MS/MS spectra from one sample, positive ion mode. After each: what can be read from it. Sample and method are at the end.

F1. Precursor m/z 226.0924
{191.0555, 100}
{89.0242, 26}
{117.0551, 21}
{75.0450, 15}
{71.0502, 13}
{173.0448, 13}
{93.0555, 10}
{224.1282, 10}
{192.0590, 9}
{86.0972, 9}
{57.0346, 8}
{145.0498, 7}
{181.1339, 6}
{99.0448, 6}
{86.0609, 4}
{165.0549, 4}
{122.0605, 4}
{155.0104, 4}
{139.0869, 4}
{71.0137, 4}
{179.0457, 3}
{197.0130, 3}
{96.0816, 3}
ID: Ion C7H16NO7+, likely [M+NH4]+ of C7H12O7; structure open. Estimated probability 0.97. tR 90 s.
Assigned peaks: 191.0555: C7H11O6+ | 173.0448: C7H9O5+ | 145.0498: C6H9O4+ | 117.0551: C5H9O3+ | 99.0448: C5H7O2+ | 93.0555: C3H9O3+ | 89.0242: C3H5O3+ | 75.0450: C3H7O2+ | 71.0502: C4H7O+ | 57.0346: C3H5O+

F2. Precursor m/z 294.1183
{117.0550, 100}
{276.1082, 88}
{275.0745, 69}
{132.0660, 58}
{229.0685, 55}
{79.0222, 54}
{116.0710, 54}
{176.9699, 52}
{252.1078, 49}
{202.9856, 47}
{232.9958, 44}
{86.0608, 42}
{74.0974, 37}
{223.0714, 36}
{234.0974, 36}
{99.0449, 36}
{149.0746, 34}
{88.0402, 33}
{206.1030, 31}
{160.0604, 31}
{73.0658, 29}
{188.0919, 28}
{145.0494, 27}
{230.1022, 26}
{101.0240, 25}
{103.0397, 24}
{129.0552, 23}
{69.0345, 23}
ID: Ion C11H20NO8+, likely [M+H]+ of C11H19NO8; structure open. Likely class: Carboxylic acids and derivatives. Estimated probability 0.96. tR 90 s.
Assigned peaks: 276.1082: C11H18NO7+ | 252.1078: C9H18NO7+ | 234.0974: C9H16NO6+ | 230.1022: C10H16NO5+ | 206.1030: C8H16NO5+ | 188.0919: C8H14NO4+ | 160.0604: C6H10NO4+ | 145.0494: C6H9O4+ | 132.0660: C5H10NO3+ | 129.0552: C6H9O3+ | 117.0550: C5H9O3+ | 116.0710: C5H10NO2+ | 103.0397: C4H7O3+ | 101.0240: C4H5O3+ | 99.0449: C5H7O2+ | 88.0402: C3H6NO2+ | 86.0608: C4H8NO+ | 74.0974: C4H12N+ | 73.0658: C4H9O+ | 69.0345: C4H5O+

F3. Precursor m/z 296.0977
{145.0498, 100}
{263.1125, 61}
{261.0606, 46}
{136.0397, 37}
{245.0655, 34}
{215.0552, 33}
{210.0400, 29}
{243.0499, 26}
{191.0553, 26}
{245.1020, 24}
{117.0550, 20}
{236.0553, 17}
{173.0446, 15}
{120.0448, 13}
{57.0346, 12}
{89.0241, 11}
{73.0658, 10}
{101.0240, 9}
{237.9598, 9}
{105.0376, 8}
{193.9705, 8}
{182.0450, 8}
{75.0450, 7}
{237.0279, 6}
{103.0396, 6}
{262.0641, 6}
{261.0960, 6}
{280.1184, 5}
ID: Ion formula C10H18NO9+; adduct and structure open. Estimated probability 0.95. tR 111 s.
Assigned peaks: 261.0606: C10H13O8+ | 243.0499: C10H11O7+ | 215.0552: C9H11O6+ | 210.0400: C9H8NO5+ | 191.0553: C7H11O6+ | 182.0450: C8H8NO4+ | 173.0446: C7H9O5+ | 145.0498: C6H9O4+ | 117.0550: C5H9O3+ | 103.0396: C4H7O3+ | 101.0240: C4H5O3+ | 89.0241: C3H5O3+ | 75.0450: C3H7O2+ | 73.0658: C4H9O+ | 57.0346: C3H5O+

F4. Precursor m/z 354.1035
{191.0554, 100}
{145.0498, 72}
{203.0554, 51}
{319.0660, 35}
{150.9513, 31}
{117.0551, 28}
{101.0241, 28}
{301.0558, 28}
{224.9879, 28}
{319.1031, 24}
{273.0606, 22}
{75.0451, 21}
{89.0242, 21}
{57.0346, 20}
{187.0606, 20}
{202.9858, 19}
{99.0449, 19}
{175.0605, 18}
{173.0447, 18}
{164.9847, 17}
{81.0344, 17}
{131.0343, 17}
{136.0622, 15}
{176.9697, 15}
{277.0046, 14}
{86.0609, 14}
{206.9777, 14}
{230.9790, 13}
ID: Ion C12H20NO11+, likely [M+NH4]+ of C12H16O11; structure open. Estimated probability 0.92. tR 99 s.
Assigned peaks: 319.0660: C12H15O10+ | 301.0558: C12H13O9+ | 273.0606: C11H13O8+ | 224.9879: C5H5O10+ | 206.9777: C5H3O9+ | 203.0554: C8H11O6+ | 191.0554: C7H11O6+ | 187.0606: C8H11O5+ | 175.0605: C7H11O5+ | 173.0447: C7H9O5+ | 145.0498: C6H9O4+ | 131.0343: C5H7O4+ | 117.0551: C5H9O3+ | 101.0241: C4H5O3+ | 99.0449: C5H7O2+ | 89.0242: C3H5O3+ | 81.0344: C5H5O+ | 75.0451: C3H7O2+ | 57.0346: C3H5O+

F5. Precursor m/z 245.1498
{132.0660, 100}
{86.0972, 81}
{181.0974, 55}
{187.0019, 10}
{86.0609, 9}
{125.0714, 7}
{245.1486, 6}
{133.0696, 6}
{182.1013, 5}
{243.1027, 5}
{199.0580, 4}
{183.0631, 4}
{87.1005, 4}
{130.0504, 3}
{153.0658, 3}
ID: Ion C11H21N2O4+, likely [M+H]+ of C11H20N2O4; structure open. Likely class: Carboxylic acids and derivatives. Estimated probability 0.95. tR 96 s.
Possible structures for C11H20N2O4 [M+H]+ (probability): CC(C)CC(N)C(=O)N1CC(O)CC1C(=O)O, p=0.10 | isoleucyl-hydroxyproline, CCC(C)C(N)C(=O)N1CC(O)CC1C(=O)O, p=0.07 | other, p=0.83
Assigned peaks: 245.1486: C11H21N2O4+ precursor | 181.0974: C9H13N2O2+ | 132.0660: C5H10NO3+ | 125.0714: C6H9N2O+ | 86.0972: C5H12N+ | 86.0609: C4H8NO+

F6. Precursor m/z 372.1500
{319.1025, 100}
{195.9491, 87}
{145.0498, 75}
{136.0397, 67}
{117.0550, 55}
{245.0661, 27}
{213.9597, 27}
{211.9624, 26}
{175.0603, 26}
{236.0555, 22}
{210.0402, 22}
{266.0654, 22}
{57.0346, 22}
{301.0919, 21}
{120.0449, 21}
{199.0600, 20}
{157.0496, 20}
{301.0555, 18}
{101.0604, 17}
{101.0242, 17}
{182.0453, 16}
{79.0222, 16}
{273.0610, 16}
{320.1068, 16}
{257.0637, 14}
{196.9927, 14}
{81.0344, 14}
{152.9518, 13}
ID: Ion formula C13H26NO11+; adduct and structure open. Estimated probability 0.97. tR 110 s.
Assigned peaks: 319.1025: C13H19O9+ | 301.0919: C13H17O8+ | 273.0610: C11H13O8+ | 245.0661: C10H13O7+ | 199.0600: C9H11O5+ | 196.9927: C4H5O9+ | 195.9491: C3O10+• | 182.0453: C8H8NO4+ | 175.0603: C7H11O5+ | 157.0496: C7H9O4+ | 145.0498: C6H9O4+ | 117.0550: C5H9O3+ | 101.0604: C5H9O2+ | 101.0242: C4H5O3+ | 81.0344: C5H5O+ | 57.0346: C3H5O+

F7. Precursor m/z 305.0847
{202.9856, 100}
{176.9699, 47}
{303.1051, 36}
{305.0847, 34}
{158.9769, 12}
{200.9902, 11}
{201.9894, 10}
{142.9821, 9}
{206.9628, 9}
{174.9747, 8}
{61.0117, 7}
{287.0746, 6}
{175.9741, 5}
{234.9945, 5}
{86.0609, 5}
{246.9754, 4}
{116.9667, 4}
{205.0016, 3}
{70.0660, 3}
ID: Unknown. tR 98 s.

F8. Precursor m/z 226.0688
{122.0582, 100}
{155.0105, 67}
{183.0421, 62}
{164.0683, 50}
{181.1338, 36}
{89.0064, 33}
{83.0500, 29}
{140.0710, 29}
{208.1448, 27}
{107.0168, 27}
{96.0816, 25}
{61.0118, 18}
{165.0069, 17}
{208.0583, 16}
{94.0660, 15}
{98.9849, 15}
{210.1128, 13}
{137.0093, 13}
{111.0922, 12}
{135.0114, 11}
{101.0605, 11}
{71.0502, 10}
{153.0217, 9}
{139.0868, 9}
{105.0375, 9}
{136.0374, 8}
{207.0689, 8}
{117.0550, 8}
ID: Ion formula C8H13NNaO5+; adduct and structure open. This ion alone may not settle the call. Estimated probability 0.95. tR 95 s.
Assigned peaks: 208.0583: C8H11NNaO4+ | 164.0683: C7H11NNaO2+ | 140.0710: C7H10NO2+ | 136.0374: C5H7NNaO2+ | 122.0582: C5H9NNaO+ | 117.0550: C5H9O3+ | 101.0605: C5H9O2+ | 96.0816: C6H10N+ | 94.0660: C6H8N+ | 83.0500: C5H7O+ | 71.0502: C4H7O+

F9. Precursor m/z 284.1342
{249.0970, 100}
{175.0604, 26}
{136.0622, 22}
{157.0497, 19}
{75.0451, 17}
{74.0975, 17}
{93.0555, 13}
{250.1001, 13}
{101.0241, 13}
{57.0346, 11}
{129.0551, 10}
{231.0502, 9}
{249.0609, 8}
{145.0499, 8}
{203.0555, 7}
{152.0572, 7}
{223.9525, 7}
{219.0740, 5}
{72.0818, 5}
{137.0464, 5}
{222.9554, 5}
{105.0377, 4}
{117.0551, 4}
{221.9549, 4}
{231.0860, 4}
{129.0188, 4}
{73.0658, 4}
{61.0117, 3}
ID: Ion C10H22NO8+, likely [M+NH4]+ of C10H18O8; structure open. Estimated probability 0.97. tR 93 s.
Possible structures for C10H18O8 [M+NH4]+ (probability): bis(2,3-dihydroxypropyl) butanedioate, O=C(CCC(=O)OCC(O)CO)OCC(O)CO, p=0.16 | bis(1,3-dihydroxypropan-2-yl) butanedioate, O=C(CCC(=O)OC(CO)CO)OC(CO)CO, p=0.03 | other, p=0.81
Assigned peaks: 249.0970: C10H17O7+ | 231.0860: C10H15O6+ | 203.0555: C8H11O6+ | 175.0604: C7H11O5+ | 157.0497: C7H9O4+ | 145.0499: C6H9O4+ | 129.0551: C6H9O3+ | 117.0551: C5H9O3+ | 101.0241: C4H5O3+ | 93.0555: C3H9O3+ | 75.0451: C3H7O2+ | 57.0346: C3H5O+

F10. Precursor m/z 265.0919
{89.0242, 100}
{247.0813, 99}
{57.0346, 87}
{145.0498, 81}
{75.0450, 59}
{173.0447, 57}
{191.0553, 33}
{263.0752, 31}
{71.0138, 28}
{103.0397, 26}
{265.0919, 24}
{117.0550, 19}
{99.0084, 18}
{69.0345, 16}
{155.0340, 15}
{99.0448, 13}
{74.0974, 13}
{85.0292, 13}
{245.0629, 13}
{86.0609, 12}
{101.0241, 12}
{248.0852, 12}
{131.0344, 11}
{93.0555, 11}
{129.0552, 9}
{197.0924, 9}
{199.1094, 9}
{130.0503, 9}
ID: Ion C10H17O8+, likely [M+H]+ of C10H16O8; structure open. Estimated probability 0.94. tR 90 s.
Possible structures (probability): bis(2,3-dihydroxypropyl) (Z)-but-2-enedioate, O=C(C=CC(=O)OCC(O)CO)OCC(O)CO as [M+H]+, p=0.08 | bis(2,3-dihydroxypropyl) 2-hydroxybutanedioate, O=C(CC(O)C(=O)OCC(O)CO)OCC(O)CO as [M+H-H2O]+, p=0.07 | other, p=0.85
Assigned peaks: 265.0919: C10H17O8+ precursor | 247.0813: C10H15O7+ | 191.0553: C7H11O6+ | 173.0447: C7H9O5+ | 155.0340: C7H7O4+ | 145.0498: C6H9O4+ | 131.0344: C5H7O4+ | 129.0552: C6H9O3+ | 117.0550: C5H9O3+ | 103.0397: C4H7O3+ | 101.0241: C4H5O3+ | 99.0448: C5H7O2+ | 99.0084: C4H3O3+ | 93.0555: C3H9O3+ | 89.0242: C3H5O3+ | 85.0292: C4H5O2+ | 75.0450: C3H7O2+ | 71.0138: C3H3O2+ | 69.0345: C4H5O+ | 57.0346: C3H5O+

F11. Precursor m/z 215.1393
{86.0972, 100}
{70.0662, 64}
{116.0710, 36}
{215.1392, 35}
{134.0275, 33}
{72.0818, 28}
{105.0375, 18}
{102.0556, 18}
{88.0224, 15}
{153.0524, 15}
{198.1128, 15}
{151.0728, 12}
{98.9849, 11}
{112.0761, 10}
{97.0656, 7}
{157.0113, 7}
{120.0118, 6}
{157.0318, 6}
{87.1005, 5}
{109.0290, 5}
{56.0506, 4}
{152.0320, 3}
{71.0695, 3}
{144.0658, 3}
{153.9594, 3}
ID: Ion C10H19N2O3+, likely [M+H]+ of C10H18N2O3; structure open. Estimated probability 0.92. tR 95 s.
Assigned peaks: 215.1392: C10H19N2O3+ precursor | 198.1128: C10H16NO3+ | 116.0710: C5H10NO2+ | 112.0761: C6H10NO+ | 109.0290: C6H5O2+ | 102.0556: C4H8NO2+ | 97.0656: C6H9O+ | 86.0972: C5H12N+ | 72.0818: C4H10N+ | 70.0662: C4H8N+

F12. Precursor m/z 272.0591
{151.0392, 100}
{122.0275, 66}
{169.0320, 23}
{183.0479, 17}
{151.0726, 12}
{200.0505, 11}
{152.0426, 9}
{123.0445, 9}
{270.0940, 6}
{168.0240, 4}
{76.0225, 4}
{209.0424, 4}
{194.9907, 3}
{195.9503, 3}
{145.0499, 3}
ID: Ion C11H14NO5S+, likely [M+H]+ of C11H13NO5S; structure open. Likely class: Carboxylic acids and derivatives. Estimated probability 0.99. tR 96 s.
Assigned peaks: 200.0505: C9H12O3S+• | 183.0479: C9H11O2S+ | 169.0320: C8H9O2S+ | 151.0392: C8H7O3+ | 123.0445: C7H7O2+ | 122.0275: C3H8NO2S+

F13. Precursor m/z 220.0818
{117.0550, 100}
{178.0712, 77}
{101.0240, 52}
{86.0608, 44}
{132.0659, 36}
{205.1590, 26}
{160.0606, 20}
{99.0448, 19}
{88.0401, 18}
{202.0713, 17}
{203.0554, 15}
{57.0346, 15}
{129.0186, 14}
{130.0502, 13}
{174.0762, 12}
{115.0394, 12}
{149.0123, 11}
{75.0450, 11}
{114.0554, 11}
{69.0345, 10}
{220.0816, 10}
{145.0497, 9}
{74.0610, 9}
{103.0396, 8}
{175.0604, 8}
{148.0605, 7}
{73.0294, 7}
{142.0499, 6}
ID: Ion C8H14NO6+, likely [M+H]+ of C8H13NO6; structure open. Likely class: Carboxylic acids and derivatives. Estimated probability 1.00. tR 89 s.
Assigned peaks: 220.0816: C8H14NO6+ precursor | 203.0554: C8H11O6+ | 202.0713: C8H12NO5+ | 178.0712: C6H12NO5+ | 175.0604: C7H11O5+ | 174.0762: C7H12NO4+ | 160.0606: C6H10NO4+ | 148.0605: C5H10NO4+ | 145.0497: C6H9O4+ | 142.0499: C6H8NO3+ | 132.0659: C5H10NO3+ | 130.0502: C5H8NO3+ | 129.0186: C5H5O4+ | 117.0550: C5H9O3+ | 115.0394: C5H7O3+ | 114.0554: C5H8NO2+ | 103.0396: C4H7O3+ | 101.0240: C4H5O3+ | 99.0448: C5H7O2+ | 88.0401: C3H6NO2+ | 86.0608: C4H8NO+ | 75.0450: C3H7O2+ | 74.0610: C3H8NO+ | 73.0294: C3H5O2+ | 69.0345: C4H5O+ | 57.0346: C3H5O+

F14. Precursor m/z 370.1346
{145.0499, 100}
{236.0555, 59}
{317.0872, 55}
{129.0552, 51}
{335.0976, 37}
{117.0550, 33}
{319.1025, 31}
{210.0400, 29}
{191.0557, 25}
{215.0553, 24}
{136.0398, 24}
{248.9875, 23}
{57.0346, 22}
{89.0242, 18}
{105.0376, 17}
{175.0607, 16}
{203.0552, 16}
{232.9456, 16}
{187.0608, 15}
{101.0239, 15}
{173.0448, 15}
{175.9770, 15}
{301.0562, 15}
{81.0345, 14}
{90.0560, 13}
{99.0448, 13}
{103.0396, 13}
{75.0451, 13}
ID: Ion formula C13H24NO11+; adduct and structure open. Estimated probability 0.99. tR 99 s.
Assigned peaks: 335.0976: C13H19O10+ | 317.0872: C13H17O9+ | 236.0555: C11H10NO5+ | 203.0552: C8H11O6+ | 191.0557: C7H11O6+ | 187.0608: C8H11O5+ | 175.0607: C7H11O5+ | 173.0448: C7H9O5+ | 145.0499: C6H9O4+ | 129.0552: C6H9O3+ | 117.0550: C5H9O3+ | 103.0396: C4H7O3+ | 101.0239: C4H5O3+ | 99.0448: C5H7O2+ | 89.0242: C3H5O3+ | 81.0345: C5H5O+ | 75.0451: C3H7O2+ | 57.0346: C3H5O+

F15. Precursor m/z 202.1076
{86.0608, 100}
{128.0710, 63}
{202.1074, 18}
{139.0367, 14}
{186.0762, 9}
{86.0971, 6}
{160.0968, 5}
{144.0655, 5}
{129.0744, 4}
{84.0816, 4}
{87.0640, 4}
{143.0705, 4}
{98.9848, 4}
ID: Ion formula C9H16NO4+; adduct and structure open. Estimated probability 0.99. tR 94 s.
Assigned peaks: 202.1074: C9H16NO4+ precursor | 186.0762: C8H12NO4+ | 160.0968: C7H14NO3+ | 144.0655: C6H10NO3+ | 128.0710: C6H10NO2+ | 86.0971: C5H12N+ | 86.0608: C4H8NO+ | 84.0816: C5H10N+

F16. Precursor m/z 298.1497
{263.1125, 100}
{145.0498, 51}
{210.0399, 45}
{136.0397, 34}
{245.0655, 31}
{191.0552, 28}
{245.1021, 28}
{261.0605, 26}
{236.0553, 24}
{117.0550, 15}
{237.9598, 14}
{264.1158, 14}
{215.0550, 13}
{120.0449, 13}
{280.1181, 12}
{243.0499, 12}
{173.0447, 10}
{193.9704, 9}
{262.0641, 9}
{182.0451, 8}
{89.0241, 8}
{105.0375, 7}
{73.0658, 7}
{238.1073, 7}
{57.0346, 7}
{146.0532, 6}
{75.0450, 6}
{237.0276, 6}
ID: Ion formula C11H24NO8+; adduct and structure open. Estimated probability 1.00. tR 108 s.
Assigned peaks: 263.1125: C11H19O7+ | 245.1021: C11H17O6+ | 182.0451: C8H8NO4+ | 145.0498: C6H9O4+ | 117.0550: C5H9O3+ | 89.0241: C3H5O3+ | 75.0450: C3H7O2+ | 73.0658: C4H9O+ | 57.0346: C3H5O+

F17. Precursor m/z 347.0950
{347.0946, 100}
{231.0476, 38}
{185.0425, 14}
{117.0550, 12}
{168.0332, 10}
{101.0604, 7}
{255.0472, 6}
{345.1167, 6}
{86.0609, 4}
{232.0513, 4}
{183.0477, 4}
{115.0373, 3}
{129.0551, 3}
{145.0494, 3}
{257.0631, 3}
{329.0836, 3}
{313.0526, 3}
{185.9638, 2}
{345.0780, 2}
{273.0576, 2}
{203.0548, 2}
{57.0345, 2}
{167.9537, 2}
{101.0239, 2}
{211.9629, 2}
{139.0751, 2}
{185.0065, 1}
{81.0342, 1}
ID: Ion C12H20NaO10+, likely [M+Na]+ of C12H20O10; structure open. Estimated probability 0.90. tR 108 s.
Assigned peaks: 347.0946: C12H20NaO10+ precursor | 329.0836: C12H18NaO9+ | 273.0576: C9H14NaO8+ | 257.0631: C9H14NaO7+ | 255.0472: C9H12NaO7+ | 231.0476: C7H12NaO7+ | 203.0548: C8H11O6+ | 185.0425: C6H10NaO5+ | 145.0494: C6H9O4+ | 129.0551: C6H9O3+ | 117.0550: C5H9O3+ | 115.0373: C3H8NaO3+ | 101.0604: C5H9O2+ | 101.0239: C4H5O3+ | 57.0345: C3H5O+

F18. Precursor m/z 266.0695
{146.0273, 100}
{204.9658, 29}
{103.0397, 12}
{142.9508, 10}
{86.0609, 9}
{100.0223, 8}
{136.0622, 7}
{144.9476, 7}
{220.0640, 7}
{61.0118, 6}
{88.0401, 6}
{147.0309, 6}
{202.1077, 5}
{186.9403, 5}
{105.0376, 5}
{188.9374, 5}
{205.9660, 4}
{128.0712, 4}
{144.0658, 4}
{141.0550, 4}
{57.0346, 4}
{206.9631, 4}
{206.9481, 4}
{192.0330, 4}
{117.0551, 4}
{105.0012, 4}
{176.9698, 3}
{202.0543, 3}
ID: Ion C9H16NO6S+, likely [M+H]+ of C9H15NO6S; structure open. Estimated probability 0.99. tR 103 s.
Assigned peaks: 220.0640: C8H14NO4S+ | 202.1077: C9H16NO4+ | 146.0273: C5H8NO2S+ | 128.0712: C6H10NO2+ | 105.0376: C4H9OS+ | 103.0397: C4H7O3+ | 100.0223: C4H6NS+ | 88.0401: C3H6NO2+ | 86.0609: C4H8NO+ | 61.0118: C2H5S+

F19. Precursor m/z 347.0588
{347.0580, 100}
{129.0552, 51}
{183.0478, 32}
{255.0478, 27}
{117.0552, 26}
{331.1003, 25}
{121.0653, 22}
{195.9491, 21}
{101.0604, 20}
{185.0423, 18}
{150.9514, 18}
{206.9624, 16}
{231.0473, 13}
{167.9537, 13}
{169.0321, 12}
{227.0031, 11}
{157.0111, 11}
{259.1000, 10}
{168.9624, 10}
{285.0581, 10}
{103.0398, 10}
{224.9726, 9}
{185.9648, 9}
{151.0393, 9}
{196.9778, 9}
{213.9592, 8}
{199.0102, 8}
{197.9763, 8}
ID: Ion C11H16NaO11+, likely [M+Na]+ of C11H16O11; structure open. Estimated probability 0.95. tR 93 s.
Assigned peaks: 347.0580: C11H16NaO11+ precursor | 285.0581: C10H14NaO8+ | 255.0478: C9H12NaO7+ | 231.0473: C7H12NaO7+ | 199.0102: C4H7O9+ | 195.9491: C3O10+• | 185.0423: C6H10NaO5+ | 168.9624: C2HO9+ | 157.0111: C4H6NaO5+ | 151.0393: C8H7O3+ | 129.0552: C6H9O3+ | 121.0653: C8H9O+ | 117.0552: C5H9O3+ | 103.0398: C4H7O3+ | 101.0604: C5H9O2+

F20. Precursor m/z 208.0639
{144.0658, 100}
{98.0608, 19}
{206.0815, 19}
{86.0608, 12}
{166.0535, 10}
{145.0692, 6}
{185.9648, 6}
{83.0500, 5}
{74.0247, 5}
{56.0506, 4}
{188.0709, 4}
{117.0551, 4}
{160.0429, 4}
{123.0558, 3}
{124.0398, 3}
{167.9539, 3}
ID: Ion C7H14NO4S+, likely [M+H]+ of C7H13NO4S; structure open. Estimated probability 0.97. tR 92 s.
Possible structures for C7H13NO4S [M+H]+ (probability): N-Acetylmethionine sulfoxide, CC(=O)NC(CCS(C)=O)C(=O)O, p=0.20 | other, p=0.80
Assigned peaks: 166.0535: C5H12NO3S+ | 144.0658: C6H10NO3+ | 98.0608: C5H8NO+ | 86.0608: C4H8NO+ | 83.0500: C5H7O+ | 74.0247: C2H4NO2+ | 56.0506: C3H6N+

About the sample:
Organism: Fusarium fujikuroi
Acquired on: Q Exactive
Sample metadata: material: culture extract; medium: high-nitrogen ICI medium (60 mM NH4NO3); treatment: conditioned medium of R. solanacearum ΔrmyA mutant (no ralsolamycin)
Data set: Fusarium
Keywords: Co-Culture 10% ICI 100% ICI
